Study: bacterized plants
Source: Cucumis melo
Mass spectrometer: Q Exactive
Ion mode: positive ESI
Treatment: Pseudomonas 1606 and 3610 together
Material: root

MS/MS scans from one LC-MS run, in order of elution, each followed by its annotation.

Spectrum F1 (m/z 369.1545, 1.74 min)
strong (>30%): 85.029 [C4H5O2+] 133.065 [C9H9O+] 369.154 [precursor]
medium (5-30%): 97.029 [C5H5O2+] 127.039 [C6H7O3+] 131.070 [C6H11O3+] 171.081 [C12H11O+] 206.117 207.063 207.121
weak (<5%): 81.033 [C5H5O+] 99.044 [C5H7O2+] 105.070 [C8H9+] 109.029 [C6H5O2+]
Annotation?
Ion formula C18H25O8+; adduct and structure open.

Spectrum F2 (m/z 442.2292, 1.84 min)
strong (>30%): 85.029 [C4H5O2+] 97.029 [C5H5O2+] 113.096 [C7H13O+] 131.107 [C7H15O2+] 133.050 [C5H9O4+] 145.049 [C6H9O4+]
medium (5-30%): 85.101 [C6H13+] 95.086 [C7H11+] 109.029 [C6H5O2+] 115.039 [C5H7O3+] 127.039 [C6H7O3+]
weak (<5%): 176.143 [C12H18N+]
Annotation?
Ion C18H36NO11+, likely [M+NH4]+ of C18H32O11; structure open. Likely class: Fatty Acyls.

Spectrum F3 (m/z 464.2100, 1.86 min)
strong (>30%): 85.029 [C4H5O2+] 91.054 [C7H7+] 97.028 [C5H5O2+] 115.039 [C5H7O3+] 127.039 [C6H7O3+] 133.049 [C5H9O4+] 145.050 [C6H9O4+]
medium (5-30%): 109.029 [C6H5O2+] 133.065 [C9H9O+] 163.060 [C6H11O5+] 187.075 [C12H11O2+] 259.081 295.102 404.161
What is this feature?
Ion formula C18H35NNaO11+; adduct and structure open. This ion alone may not settle the call.
